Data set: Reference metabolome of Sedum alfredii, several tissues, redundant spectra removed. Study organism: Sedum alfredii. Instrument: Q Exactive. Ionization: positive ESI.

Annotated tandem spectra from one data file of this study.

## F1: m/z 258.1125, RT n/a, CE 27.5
mass=142.078;height=39
mass=157.101;height=44 C12H13+
mass=170.073;height=31
mass=185.096;height=65 C13H13O+ (C2H3NO2 lost)
mass=198.068;height=46
mass=200.083;height=36
mass=202.086;height=31
mass=213.091;height=999 C14H13O2+ (CH3NO lost)
mass=241.086;height=34
mass=258.113;height=104 C15H16NO3+ (precursor)
Assignment: Composition C15H16NO3+; not identified further. Estimated probability 0.96.

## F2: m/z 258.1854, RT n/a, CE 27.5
mass=129.070;height=281 C10H9+
mass=131.086;height=336 C10H11+
mass=143.086;height=542 C11H11+
mass=145.101;height=371 C11H13+
mass=157.101;height=393 C12H13+
mass=171.081;height=267 C12H11O+ (C5H13N lost)
mass=186.091;height=298 C12H12NO+ (C5H12 lost)
mass=199.112;height=279 C14H15O+ (C3H9N lost)
mass=241.159;height=352 C17H21O+ (NH3 lost)
mass=258.186;height=999 C17H24NO+ (precursor)
Assignment: Composition C17H24NO+; not identified further. Estimated probability 0.95.

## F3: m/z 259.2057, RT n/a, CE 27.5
mass=105.070;height=700 C8H9+
mass=117.070;height=578 C9H9+
mass=119.086;height=440 C9H11+
mass=131.086;height=679 C10H11+
mass=133.101;height=691 C10H13+
mass=145.101;height=457 C11H13+
mass=159.117;height=824 C12H15+
mass=173.133;height=563 C13H17+ (C5H10O lost)
mass=241.195;height=486 C18H25+ (H2O lost)
mass=259.206;height=999 C18H27O+ (precursor)
Assignment: Composition C18H27O+; not identified further. Class: Fatty Acyls. Estimated probability 1.00.

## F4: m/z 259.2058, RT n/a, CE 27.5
mass=69.071;height=385 C5H9+
mass=71.050;height=314 C4H7O+
mass=105.070;height=316 C8H9+
mass=119.086;height=617 C9H11+
mass=133.101;height=364 C10H13+
mass=145.101;height=393 C11H13+
mass=159.117;height=348 C12H15+
mass=161.133;height=413 C12H17+ (C6H10O lost)
mass=175.148;height=999 C13H19+ (C5H8O lost)
mass=259.206;height=904 C18H27O+ (precursor)
Assignment: Composition C18H27O+; not identified further. Estimated probability 1.00.

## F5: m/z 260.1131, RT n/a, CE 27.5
mass=55.055;height=38
mass=70.066;height=26
mass=84.082;height=12
mass=85.029;height=22
mass=86.097;height=11
mass=98.061;height=999 C5H8NO+
mass=110.060;height=12
mass=140.071;height=22
mass=242.103;height=45 C11H16NO5+ (H2O lost)
mass=260.113;height=61 C11H18NO6+ (precursor)
Assignment: Ion C11H18NO6+, likely [M+H]+ of C11H17NO6; structure open. Estimated probability 0.91.

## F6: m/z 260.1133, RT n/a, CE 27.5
mass=55.055;height=38
mass=70.066;height=74 C4H8N+
mass=84.081;height=169 C5H10N+
mass=91.055;height=28
mass=98.061;height=999 C5H8NO+
mass=129.103;height=37
mass=136.076;height=26
mass=188.112;height=37
mass=242.103;height=35
mass=260.113;height=73 C11H18NO6+ (precursor)
Assignment: Ion C11H18NO6+, likely [M+H]+ of C11H17NO6; structure open. Estimated probability 0.90.

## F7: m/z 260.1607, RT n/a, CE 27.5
mass=83.061;height=692 C4H7N2+
mass=84.045;height=986 C4H6NO+
mass=84.082;height=325 C5H10N+
mass=86.097;height=879 C5H12N+
mass=98.061;height=304 C5H8NO+
mass=132.102;height=326 C6H14NO2+
mass=196.145;height=113 C10H18N3O+ (CH2O2 + H2O lost)
mass=197.129;height=382 C10H17N2O2+ (CH5NO2 lost)
mass=242.150;height=999 C11H20N3O3+ (H2O lost)
mass=243.134;height=522 C11H19N2O4+ (NH3 lost)
Assignment: Ion C11H22N3O4+, likely [M+H]+ of C11H21N3O4; structure open. Estimated probability 0.96.
Candidates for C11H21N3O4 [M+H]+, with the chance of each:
Gln-Ile, CCC(C)C(NC(=O)C(N)CCC(N)=O)C(=O)O: 10%
Gln-Leu, CC(C)CC(NC(=O)C(N)CCC(N)=O)C(=O)O: 6%
something else: 84%

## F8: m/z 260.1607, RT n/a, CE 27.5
mass=83.061;height=746 C4H7N2+
mass=84.045;height=890 C4H6NO+
mass=84.081;height=255 C5H10N+
mass=86.097;height=882 C5H12N+
mass=98.061;height=207 C5H8NO+
mass=132.102;height=369 C6H14NO2+
mass=196.145;height=121 C10H18N3O+ (CH2O2 + H2O lost)
mass=197.129;height=367 C10H17N2O2+ (CH5NO2 lost)
mass=242.150;height=999 C11H20N3O3+ (H2O lost)
mass=243.134;height=548 C11H19N2O4+ (NH3 lost)
Assignment: Ion C11H22N3O4+, likely [M+H]+ of C11H21N3O4; structure open. Estimated probability 0.96.
Candidates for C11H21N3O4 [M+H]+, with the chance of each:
Gln-Ile, CCC(C)C(NC(=O)C(N)CCC(N)=O)C(=O)O: 10%
Gln-Leu, CC(C)CC(NC(=O)C(N)CCC(N)=O)C(=O)O: 6%
something else: 84%

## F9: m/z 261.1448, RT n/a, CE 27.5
mass=56.050;height=79 C3H6N+
mass=84.045;height=999 C4H6NO+
mass=84.082;height=66 C5H10N+
mass=86.097;height=942 C5H12N+
mass=98.061;height=154 C5H8NO+
mass=99.064;height=109
mass=102.056;height=170 C4H8NO2+
mass=132.102;height=493 C6H14NO2+
mass=197.129;height=576 C10H17N2O2+ (CH2O2 + H2O lost)
mass=243.134;height=643 C11H19N2O4+ (H2O lost)
Assignment: Ion C11H21N2O5+, likely [M+H]+ of C11H20N2O5; structure open. Class: Carboxylic acids and derivatives. Estimated probability 0.97.
Candidates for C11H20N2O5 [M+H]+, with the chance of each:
glutamylisoleucine, CCC(C)C(NC(=O)C(N)CCC(=O)O)C(=O)O: 43%
Glu-Leu, CC(C)CC(NC(=O)C(N)CCC(=O)O)C(=O)O: 3%
gamma-Glu-Ile, CCC(C)C(NC(=O)CCC(N)C(=O)O)C(=O)O: 3%
something else: 51%

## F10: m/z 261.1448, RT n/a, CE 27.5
mass=56.050;height=71 C3H6N+
mass=84.045;height=999 C4H6NO+
mass=86.097;height=951 C5H12N+
mass=98.061;height=157 C5H8NO+
mass=99.064;height=132
mass=102.055;height=164 C4H8NO2+
mass=132.102;height=544 C6H14NO2+
mass=197.129;height=587 C10H17N2O2+ (CH2O2 + H2O lost)
mass=225.123;height=63 C11H17N2O3+ (2 H2O lost)
mass=243.134;height=659 C11H19N2O4+ (H2O lost)
Assignment: Ion C11H21N2O5+, likely [M+H]+ of C11H20N2O5; structure open. Class: Carboxylic acids and derivatives. Estimated probability 0.97.
Candidates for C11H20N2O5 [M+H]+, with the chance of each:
glutamylisoleucine, CCC(C)C(NC(=O)C(N)CCC(=O)O)C(=O)O: 43%
Glu-Leu, CC(C)CC(NC(=O)C(N)CCC(=O)O)C(=O)O: 3%
gamma-Glu-Ile, CCC(C)C(NC(=O)CCC(N)C(=O)O)C(=O)O: 3%
something else: 51%

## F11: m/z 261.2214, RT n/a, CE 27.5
mass=67.055;height=304 C5H7+
mass=79.055;height=396 C6H7+
mass=81.071;height=350 C6H9+
mass=93.070;height=536 C7H9+
mass=95.086;height=272 C7H11+
mass=107.086;height=357 C8H11+
mass=121.101;height=302 C9H13+
mass=135.117;height=254 C10H15+
mass=243.211;height=258 C18H27+ (H2O lost)
mass=261.221;height=999 C18H29O+ (precursor)
Assignment: Composition C18H29O+; not identified further. Estimated probability 1.00.

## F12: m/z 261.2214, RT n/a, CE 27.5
mass=67.055;height=357 C5H7+
mass=79.055;height=499 C6H7+
mass=81.071;height=413 C6H9+
mass=93.070;height=647 C7H9+
mass=95.086;height=316 C7H11+
mass=107.086;height=427 C8H11+
mass=121.102;height=372 C9H13+
mass=135.117;height=298 C10H15+
mass=243.211;height=261 C18H27+ (H2O lost)
mass=261.221;height=999 C18H29O+ (precursor)
Assignment: Composition C18H29O+; not identified further. Estimated probability 1.00.

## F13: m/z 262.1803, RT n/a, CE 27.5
mass=70.066;height=19
mass=87.045;height=261 C4H7O2+
mass=88.076;height=15
mass=118.065;height=85 C8H8N+
mass=132.081;height=30 C9H10N+
mass=132.102;height=19
mass=146.097;height=30 C10H12N+
mass=150.113;height=17
mass=176.144;height=642 C12H18N+ (C4H6O2 lost)
mass=262.180;height=999 C16H24NO2+ (precursor)
Assignment: Composition C16H24NO2+; not identified further. Estimated probability 0.99.

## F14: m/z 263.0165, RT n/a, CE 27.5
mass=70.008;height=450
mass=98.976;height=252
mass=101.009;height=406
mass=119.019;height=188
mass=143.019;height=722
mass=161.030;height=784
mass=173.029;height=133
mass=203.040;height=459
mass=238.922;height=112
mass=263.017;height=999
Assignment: Not annotated.

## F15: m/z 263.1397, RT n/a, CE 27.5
mass=69.071;height=114 C5H9+
mass=84.045;height=95 C4H6NO+
mass=84.081;height=90 C5H10N+
mass=85.029;height=148 C4H5O2+
mass=86.097;height=999 C5H12N+
mass=102.055;height=82 C4H8NO2+
mass=130.050;height=637 C5H8NO3+
mass=134.097;height=585 C9H12N+
mass=150.058;height=96
mass=263.140;height=173 C14H19N2O3+ (precursor)
Assignment: Composition C14H19N2O3+; not identified further. Estimated probability 0.98.

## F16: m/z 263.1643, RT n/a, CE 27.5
mass=55.055;height=400 C4H7+
mass=81.071;height=360 C6H9+
mass=83.086;height=999 C6H11+
mass=91.055;height=179 C7H7+
mass=93.070;height=173 C7H9+
mass=107.086;height=349 C8H11+
mass=109.065;height=791 C7H9O+
mass=137.060;height=199 C8H9O2+
mass=139.112;height=202 C9H15O+
mass=221.154;height=191 C14H21O2+ (C2H2O lost)
Assignment: Composition C16H23O3+; not identified further. Estimated probability 1.00.

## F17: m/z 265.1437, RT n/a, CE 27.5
mass=91.055;height=504 C7H7+
mass=105.070;height=731 C8H9+
mass=119.086;height=936 C9H11+
mass=120.081;height=535
mass=121.065;height=555 C8H9O+
mass=135.081;height=934 C9H11O+
mass=175.076;height=817 C11H11O2+ (C4H10O2 lost)
mass=203.107;height=560 C13H15O2+ (C2H6O2 lost)
mass=247.133;height=689 C15H19O3+ (H2O lost)
mass=265.143;height=999 C15H21O4+ (precursor)
Assignment: Level 4: C15H21O4+.

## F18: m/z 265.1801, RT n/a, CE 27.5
mass=67.055;height=280 C5H7+
mass=81.071;height=207 C6H9+
mass=95.086;height=999 C7H11+
mass=109.065;height=190 C7H9O+
mass=109.102;height=132 C8H13+
mass=119.086;height=151 C9H11+
mass=122.072;height=247
mass=165.091;height=770 C10H13O2+
mass=229.159;height=182 C16H21O+ (2 H2O lost)
mass=265.180;height=414 C16H25O3+ (precursor)
Assignment: Composition C16H25O3+; not identified further. Estimated probability 0.99.

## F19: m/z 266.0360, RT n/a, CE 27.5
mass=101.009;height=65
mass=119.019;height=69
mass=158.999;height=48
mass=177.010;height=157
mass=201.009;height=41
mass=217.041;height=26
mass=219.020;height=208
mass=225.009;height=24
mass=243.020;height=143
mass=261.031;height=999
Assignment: Not annotated.

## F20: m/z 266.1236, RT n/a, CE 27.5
mass=55.055;height=92 C4H7+
mass=81.071;height=224 C6H9+
mass=86.097;height=84
mass=87.008;height=999 C3H3O3+
mass=99.081;height=95 C6H11O+
mass=105.019;height=760 C3H5O4+
mass=109.065;height=168 C7H9O+
mass=127.076;height=366 C7H11O2+
mass=203.091;height=85
mass=231.086;height=994 C10H15O6+ (H2O + NH3 lost)
Assignment: Ion C10H20NO7+, likely [M+NH4]+ of C10H16O7; structure open. Estimated probability 0.98.

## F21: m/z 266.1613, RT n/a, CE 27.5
mass=61.029;height=12
mass=71.050;height=19
mass=81.071;height=33
mass=94.041;height=13
mass=119.036;height=25
mass=121.065;height=23
mass=136.062;height=999 C5H6N5+
mass=234.135;height=182 C11H16N5O+ (CH4O lost)
mass=266.161;height=562 C12H20N5O2+ (precursor)
Assignment: Ion C12H20N5O2+, likely [M+H]+ of C12H19N5O2; structure open. Estimated probability 0.99.

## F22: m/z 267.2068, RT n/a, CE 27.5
mass=55.055;height=50 C4H7+
mass=81.034;height=56 C5H5O+
mass=81.071;height=58 C6H9+
mass=82.066;height=187 C5H8N+
mass=108.081;height=131 C7H10N+
mass=120.081;height=101 C8H10N+
mass=224.165;height=999 C13H22NO2+ (C2H5N lost)
mass=232.170;height=72 C15H22NO+ (H2O + NH3 lost)
mass=250.180;height=129 C15H24NO2+ (NH3 lost)
mass=267.207;height=887 C15H27N2O2+ (precursor)
Assignment: Composition C15H27N2O2+; not identified further. Estimated probability 0.98.

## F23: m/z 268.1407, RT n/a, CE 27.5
mass=81.071;height=31
mass=84.081;height=39
mass=110.035;height=37
mass=120.081;height=38
mass=121.065;height=40 C8H9O+
mass=126.011;height=152
mass=135.030;height=62 C5H3N4O+
mass=152.057;height=999 C5H6N5O+
mass=153.041;height=67 C5H5N4O2+
mass=268.141;height=222 C11H18N5O3+ (precursor)
Assignment: Ion C11H18N5O3+, likely [M+H]+ of C11H17N5O3; structure open. Estimated probability 0.97.

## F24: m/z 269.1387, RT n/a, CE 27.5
mass=67.055;height=423 C5H7+
mass=79.055;height=426 C6H7+
mass=81.071;height=849 C6H9+
mass=93.071;height=904 C7H9+
mass=105.070;height=675 C8H9+
mass=107.086;height=944 C8H11+
mass=121.102;height=872 C9H13+
mass=145.101;height=640 C11H13+
mass=163.112;height=999 C11H15O+
mass=191.107;height=775 C12H15O2+ (C2H6O3 lost)
Assignment: Composition C14H21O5+; not identified further. Estimated probability 0.99.

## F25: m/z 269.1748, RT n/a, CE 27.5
mass=57.034;height=310 C3H5O+
mass=67.055;height=750 C5H7+
mass=79.055;height=428 C6H7+
mass=81.071;height=999 C6H9+
mass=91.055;height=301 C7H7+
mass=93.070;height=715 C7H9+
mass=107.086;height=342 C8H11+
mass=149.133;height=398 C11H17+
mass=159.117;height=323 C12H15+
mass=269.174;height=809 C15H25O4+ (precursor)
Assignment: Composition C15H25O4+; not identified further. Estimated probability 1.00.

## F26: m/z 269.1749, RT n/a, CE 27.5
mass=67.055;height=863 C5H7+
mass=79.055;height=500 C6H7+
mass=81.071;height=999 C6H9+
mass=91.055;height=335 C7H7+
mass=93.070;height=739 C7H9+
mass=95.086;height=328 C7H11+
mass=107.086;height=387 C8H11+
mass=149.133;height=491 C11H17+
mass=159.117;height=336 C12H15+
mass=269.174;height=919 C15H25O4+ (precursor)
Assignment: Composition C15H25O4+; not identified further. Estimated probability 1.00.

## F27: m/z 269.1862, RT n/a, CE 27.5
mass=58.066;height=63 C3H8N+
mass=112.076;height=84 C6H10NO+
mass=126.128;height=60 C8H16N+
mass=136.112;height=32
mass=154.123;height=304 C9H16NO+
mass=156.139;height=472 C9H18NO+
mass=178.123;height=61 C11H16NO+ (C3H9NO2 lost)
mass=196.133;height=47 C11H18NO2+ (C3H7NO lost)
mass=226.144;height=999 C12H20NO3+ (C2H5N lost)
mass=269.186;height=156 C14H25N2O3+ (precursor)
Assignment: Ion C14H25N2O3+, likely [M+H]+ of C14H24N2O3; structure open. Estimated probability 0.80.

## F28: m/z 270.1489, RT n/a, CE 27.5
mass=80.050;height=44 C5H6N+
mass=88.076;height=41 C4H10NO+
mass=91.055;height=94 C7H7+
mass=93.071;height=154 C7H9+
mass=103.055;height=102 C8H7+
mass=107.049;height=20
mass=121.065;height=999 C8H9O+
mass=122.097;height=108 C8H12N+
mass=242.154;height=446 C16H20NO+ (CO lost)
mass=270.149;height=137 C17H20NO2+ (precursor)
Assignment: Composition C17H20NO2+; not identified further. Estimated probability 0.98.

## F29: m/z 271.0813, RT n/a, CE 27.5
mass=53.039;height=91
mass=69.034;height=115 C4H5O+
mass=73.029;height=100
mass=81.034;height=334 C5H5O+
mass=85.029;height=81 C4H5O2+
mass=97.029;height=91 C5H5O2+
mass=99.045;height=256 C5H7O2+
mass=109.029;height=999 C6H5O2+
mass=127.039;height=425 C6H7O3+
mass=271.081;height=70 C12H15O7+ (precursor)
Assignment: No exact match. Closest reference: 4,6-O-Benzylidene-D-glucopyranose, OC1OC2COC(c3ccccc3)OC2C(O)C1O ([M+H]+ 269.1020), shifted by +1.9793 (+O -CH2). Likely C12H14O7, observed as [M+H]+. The link is tentative.

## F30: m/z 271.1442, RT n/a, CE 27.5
mass=197.084;height=105 C13H11NO+•
mass=211.099;height=122 C14H13NO+•
mass=213.103;height=121 C13H13N2O+ (C3H6O lost)
mass=226.123;height=281 C15H16NO+ (CH3NO lost)
mass=227.118;height=190 C14H15N2O+ (C2H4O lost)
mass=228.126;height=250 C14H16N2O+•
mass=243.150;height=233 C15H19N2O+ (CO lost)
mass=255.113;height=231 C15H15N2O2+ (CH4 lost)
mass=256.121;height=297 C15H16N2O2+•
mass=271.144;height=999 C16H19N2O2+ (precursor)
Assignment: Ion C16H19N2O2+, likely [M+H]+ of C16H18N2O2; structure open. Estimated probability 0.91.

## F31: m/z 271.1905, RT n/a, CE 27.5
mass=67.055;height=732 C5H7+
mass=69.071;height=974 C5H9+
mass=71.050;height=962 C4H7O+
mass=79.055;height=690 C6H7+
mass=81.071;height=978 C6H9+
mass=85.065;height=999 C5H9O+
mass=93.070;height=723 C7H9+
mass=95.086;height=559 C7H11+
mass=97.065;height=540 C6H9O+
mass=159.117;height=820 C12H15+
Assignment: Ion C15H27O4+, likely [M+H]+ of C15H26O4; structure open. Estimated probability 0.93.

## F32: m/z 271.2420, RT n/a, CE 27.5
mass=81.071;height=320 C6H9+
mass=93.071;height=224 C7H9+
mass=95.086;height=327 C7H11+
mass=105.070;height=204 C8H9+
mass=107.086;height=244 C8H11+
mass=109.102;height=222 C8H13+
mass=119.086;height=184 C9H11+
mass=121.101;height=264 C9H13+
mass=133.101;height=218 C10H13+
mass=271.242;height=999 C20H31+ (precursor)
Assignment: Level 4: C20H31+.

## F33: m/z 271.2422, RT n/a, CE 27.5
mass=81.071;height=275 C6H9+
mass=93.070;height=208 C7H9+
mass=95.086;height=294 C7H11+
mass=105.070;height=196 C8H9+
mass=107.086;height=247 C8H11+
mass=109.102;height=209 C8H13+
mass=119.086;height=198 C9H11+
mass=121.101;height=233 C9H13+
mass=133.101;height=180 C10H13+
mass=271.242;height=999 C20H31+ (precursor)
Assignment: Composition C20H31+; not identified further. Estimated probability 1.00.

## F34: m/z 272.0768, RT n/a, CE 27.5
mass=70.066;height=90 C4H8N+
mass=97.053;height=139
mass=98.061;height=195 C5H8NO+
mass=109.029;height=370 C6H5O2+
mass=126.055;height=88 C6H8NO2+
mass=151.039;height=196 C8H7O3+
mass=195.029;height=158 C9H7O5+ (C2H7NO2 lost)
mass=209.045;height=210 C10H9O5+ (CH5NO2 lost)
mass=237.040;height=107 C11H9O6+ (H2O + NH3 lost)
mass=272.077;height=999 C11H14NO7+ (precursor)
Assignment: Ion formula probably C11H14NO7+. Estimated probability 0.87.

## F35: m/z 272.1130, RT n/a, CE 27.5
mass=97.029;height=194 C5H5O2+
mass=134.060;height=400 C8H8NO+
mass=152.071;height=307 C8H10NO2+
mass=162.055;height=602 C9H8NO2+
mass=164.071;height=188 C9H10NO2+
mass=180.066;height=198 C9H10NO3+ (C3H8O3 lost)
mass=208.061;height=719 C10H10NO4+ (C2H8O2 lost)
mass=222.076;height=488 C11H12NO4+ (CH6O2 lost)
mass=240.087;height=999 C11H14NO5+ (CH4O lost)
mass=272.113;height=735 C12H18NO6+ (precursor)
Assignment: Composition C12H18NO6+; not identified further. Estimated probability 0.99.

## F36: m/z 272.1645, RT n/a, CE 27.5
mass=91.055;height=28 C7H7+
mass=105.070;height=38 C8H9+
mass=134.097;height=72 C9H12N+
mass=147.068;height=31
mass=162.091;height=362 C10H12NO+
mass=176.107;height=31 C11H14NO+ (C6H8O lost)
mass=186.091;height=242 C12H12NO+ (C5H10O lost)
mass=200.107;height=241 C13H14NO+ (C4H8O lost)
mass=228.138;height=43 C15H18NO+ (C2H4O lost)
mass=272.165;height=999 C17H22NO2+ (precursor)
Assignment: Ion C17H22NO2+, likely [M+H]+ of C17H21NO2; structure open. Estimated probability 0.84.
Candidates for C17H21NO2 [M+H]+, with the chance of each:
CC12CCC3=C(CCC4=C3C(=O)CCN4)C1CCC2=O: 21%
something else: 79%

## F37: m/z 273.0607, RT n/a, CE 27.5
mass=69.034;height=126 C4H5O+
mass=70.066;height=58
mass=84.081;height=101
mass=86.097;height=65
mass=95.013;height=306 C5H3O2+
mass=97.029;height=999 C5H5O2+
mass=141.018;height=139 C6H5O4+
mass=159.029;height=222 C6H7O5+
mass=193.050;height=48 C10H9O4+ (CH4O4 lost)
mass=255.050;height=127 C11H11O7+ (H2O lost)
Assignment: Formula only (level 4): ion C11H13O8+; adduct uncertain.

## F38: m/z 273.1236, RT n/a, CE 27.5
mass=95.050;height=87 C6H7O+
mass=95.086;height=50 C7H11+
mass=123.044;height=160 C7H7O2+
mass=162.055;height=79 C9H8NO2+
mass=226.074;height=136 C13H10N2O2+•
mass=227.118;height=94 C14H15N2O+ (CH2O2 lost)
mass=238.086;height=87 C15H12NO2+ (H2O + NH3 lost)
mass=240.089;height=137 C14H12N2O2+•
mass=255.113;height=640 C15H15N2O2+ (H2O lost)
mass=273.123;height=999 C15H17N2O3+ (precursor)
Assignment: Ion C15H17N2O3+, likely [M+H]+ of C15H16N2O3; structure open. Estimated probability 0.84.
